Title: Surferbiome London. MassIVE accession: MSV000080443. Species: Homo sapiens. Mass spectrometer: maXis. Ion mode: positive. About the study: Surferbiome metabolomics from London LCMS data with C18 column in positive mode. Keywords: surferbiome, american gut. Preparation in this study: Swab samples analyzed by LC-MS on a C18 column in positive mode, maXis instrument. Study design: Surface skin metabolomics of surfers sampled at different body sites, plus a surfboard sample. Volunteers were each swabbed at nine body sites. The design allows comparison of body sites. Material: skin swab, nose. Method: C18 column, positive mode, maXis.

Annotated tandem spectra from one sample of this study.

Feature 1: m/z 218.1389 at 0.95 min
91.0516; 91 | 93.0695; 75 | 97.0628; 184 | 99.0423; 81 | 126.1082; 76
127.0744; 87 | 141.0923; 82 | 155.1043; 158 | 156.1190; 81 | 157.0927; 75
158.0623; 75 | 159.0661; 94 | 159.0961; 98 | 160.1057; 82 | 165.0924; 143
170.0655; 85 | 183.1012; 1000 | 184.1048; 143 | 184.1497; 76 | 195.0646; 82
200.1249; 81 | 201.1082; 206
Composition C10H20NO4+; not identified further.
Fragment ions: m/z 93.0695 C7H9+ loss of C3H11NO4; m/z 127.0744 C7H11O2+ loss of C3H9NO2; m/z 183.1012 C10H15O3+ loss of H2O + NH3

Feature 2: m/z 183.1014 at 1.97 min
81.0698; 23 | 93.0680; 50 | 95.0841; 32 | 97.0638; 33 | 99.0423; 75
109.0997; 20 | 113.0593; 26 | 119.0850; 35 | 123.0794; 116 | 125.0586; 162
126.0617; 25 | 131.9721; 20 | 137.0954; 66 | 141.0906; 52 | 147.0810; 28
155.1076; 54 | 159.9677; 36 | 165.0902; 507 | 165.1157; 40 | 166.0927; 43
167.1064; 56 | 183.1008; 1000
Composition C10H15O3+; not identified further. May be an in-source fragment.
Fragment ions: m/z 81.0698 C6H9+ loss of C4H6O3; m/z 97.0638 C6H9O+ loss of C4H6O2; m/z 113.0593 C6H9O2+ loss of C4H6O; m/z 119.0850 C9H11+ loss of CH2O2 + H2O; m/z 123.0794 C8H11O+ loss of C2H4O2; m/z 125.0586 C7H9O2+ loss of C3H6O; m/z 137.0954 C9H13O+ loss of CH2O2; m/z 141.0906 C8H13O2+ loss of C2H2O; m/z 165.0902 C10H13O2+ loss of H2O; m/z 183.1008 C10H15O3+ (precursor)

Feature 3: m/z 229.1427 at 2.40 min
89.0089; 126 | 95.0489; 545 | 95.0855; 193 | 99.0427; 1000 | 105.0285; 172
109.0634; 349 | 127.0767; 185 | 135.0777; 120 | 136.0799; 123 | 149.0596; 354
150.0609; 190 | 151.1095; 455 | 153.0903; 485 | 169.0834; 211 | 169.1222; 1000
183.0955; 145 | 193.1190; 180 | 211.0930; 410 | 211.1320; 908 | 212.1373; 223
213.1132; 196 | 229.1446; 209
Likely formula C12H20O4 ([M+H]+, ion C12H21O4+).
Fragment ions: m/z 95.0489 C6H7O+ loss of C6H14O3; m/z 95.0855 C7H11+ loss of C5H10O4; m/z 99.0427 C5H7O2+ loss of C7H14O2; m/z 109.0634 C7H9O+ loss of C5H12O3; m/z 149.0596 C9H9O2+ loss of C3H12O2; m/z 153.0903 C9H13O2+ loss of C3H8O2; m/z 169.1222 C10H17O2+ loss of C2H4O2; m/z 211.1320 C12H19O3+ loss of H2O; m/z 229.1446 C12H21O4+ (precursor)

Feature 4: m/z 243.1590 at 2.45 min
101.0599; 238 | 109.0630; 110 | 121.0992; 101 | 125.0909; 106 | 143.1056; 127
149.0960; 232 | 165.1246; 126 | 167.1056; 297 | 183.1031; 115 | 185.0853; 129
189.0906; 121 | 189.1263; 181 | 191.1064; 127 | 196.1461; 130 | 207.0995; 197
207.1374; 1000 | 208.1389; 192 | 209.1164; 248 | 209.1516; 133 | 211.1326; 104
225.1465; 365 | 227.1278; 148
Ion formula probably C13H23O4+.
Fragment ions: m/z 101.0599 C5H9O2+ loss of C8H14O2; m/z 143.1056 C8H15O2+ loss of C5H8O2; m/z 149.0960 C10H13O+ loss of C3H10O3; m/z 167.1056 C10H15O2+ loss of C3H8O2; m/z 189.1263 C13H17O+ loss of 3 H2O; m/z 191.1064 C12H15O2+ loss of CH8O2; m/z 207.1374 C13H19O2+ loss of 2 H2O; m/z 209.1164 C12H17O3+ loss of CH6O; m/z 211.1326 C12H19O3+ loss of CH4O; m/z 225.1465 C13H21O3+ loss of H2O; m/z 227.1278 C12H19O4+ loss of CH4

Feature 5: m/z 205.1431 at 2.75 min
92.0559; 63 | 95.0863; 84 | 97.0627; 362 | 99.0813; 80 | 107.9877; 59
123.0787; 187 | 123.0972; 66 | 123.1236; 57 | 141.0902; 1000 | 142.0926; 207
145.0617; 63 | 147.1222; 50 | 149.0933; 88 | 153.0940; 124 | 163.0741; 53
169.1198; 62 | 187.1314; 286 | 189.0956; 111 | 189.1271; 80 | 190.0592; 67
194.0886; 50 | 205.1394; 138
Composition C10H21O4+; not identified further.
Fragment ions: m/z 141.0902 C8H13O2+ loss of C2H8O2; m/z 187.1314 C10H19O3+ loss of H2O

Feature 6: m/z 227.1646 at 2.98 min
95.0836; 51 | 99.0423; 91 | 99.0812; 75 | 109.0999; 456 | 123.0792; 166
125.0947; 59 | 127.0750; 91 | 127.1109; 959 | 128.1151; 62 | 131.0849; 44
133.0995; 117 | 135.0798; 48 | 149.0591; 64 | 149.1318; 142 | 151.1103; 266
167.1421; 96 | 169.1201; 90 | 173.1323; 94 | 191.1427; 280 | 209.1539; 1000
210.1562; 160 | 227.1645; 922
Composition C13H23O3+; not identified further.
Fragment ions: m/z 109.0999 C8H13+ loss of C5H10O3; m/z 123.0792 C8H11O+ loss of C5H12O2; m/z 125.0947 C8H13O+ loss of C5H10O2; m/z 127.0750 C7H11O2+ loss of C6H12O; m/z 127.1109 C8H15O+ loss of C5H8O2; m/z 131.0849 C10H11+ loss of C3H12O3; m/z 149.1318 C11H17+ loss of C2H6O3; m/z 151.1103 C10H15O+ loss of C3H8O2; m/z 167.1421 C11H19O+ loss of C2H4O2; m/z 173.1323 C13H17+ loss of 3 H2O; m/z 191.1427 C13H19O+ loss of 2 H2O; m/z 209.1539 C13H21O2+ loss of H2O; m/z 227.1645 C13H23O3+ (precursor)

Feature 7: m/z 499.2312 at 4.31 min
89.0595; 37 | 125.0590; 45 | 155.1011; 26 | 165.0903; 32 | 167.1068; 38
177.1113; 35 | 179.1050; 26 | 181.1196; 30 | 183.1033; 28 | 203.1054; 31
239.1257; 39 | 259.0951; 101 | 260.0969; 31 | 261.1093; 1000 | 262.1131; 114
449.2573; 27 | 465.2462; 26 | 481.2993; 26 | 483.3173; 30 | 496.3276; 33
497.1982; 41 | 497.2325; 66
Composition C26H36NaO8+; not identified further.
Fragment ions: m/z 125.0590 C7H9O2+; m/z 259.0951 C15H15O4+; m/z 261.1093 C13H18NaO4+

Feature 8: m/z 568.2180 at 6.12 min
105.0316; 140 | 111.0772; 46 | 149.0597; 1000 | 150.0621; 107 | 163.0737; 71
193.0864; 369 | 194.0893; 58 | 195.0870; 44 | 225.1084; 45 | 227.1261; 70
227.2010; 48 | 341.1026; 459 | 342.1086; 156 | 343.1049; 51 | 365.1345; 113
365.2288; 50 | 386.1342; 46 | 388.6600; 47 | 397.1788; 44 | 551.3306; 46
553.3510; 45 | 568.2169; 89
Composition C30H34NO10+; not identified further. Class: Benzene and substituted derivatives.
Fragment ions: m/z 149.0597 C9H9O2+; m/z 163.0737 C10H11O2+; m/z 227.1261 C12H19O4+; m/z 397.1788 C27H25O3+ loss of C3H9NO7; m/z 568.2169 C30H34NO10+ (precursor)

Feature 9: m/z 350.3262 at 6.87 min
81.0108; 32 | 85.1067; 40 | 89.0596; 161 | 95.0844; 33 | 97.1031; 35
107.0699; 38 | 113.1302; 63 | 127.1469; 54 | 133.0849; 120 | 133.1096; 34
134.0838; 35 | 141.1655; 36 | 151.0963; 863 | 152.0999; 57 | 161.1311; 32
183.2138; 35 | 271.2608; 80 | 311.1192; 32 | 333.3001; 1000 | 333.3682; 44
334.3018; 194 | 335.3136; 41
Likely formula C19H40O4 ([M+NH4]+, ion C19H44NO4+). Class: Organooxygen compounds.
Ranked candidates for C19H40O4 [M+NH4]+: 50% 2-[2-(2-tridecoxyethoxy)ethoxy]ethanol, CCCCCCCCCCCCCOCCOCCOCCO; 50% none of these
Fragment ions: m/z 127.1469 C9H19+; m/z 151.0963 C6H15O4+ loss of C13H29N; m/z 271.2608 C17H35O2+ loss of C2H9NO2; m/z 333.3001 C19H41O4+ loss of NH3
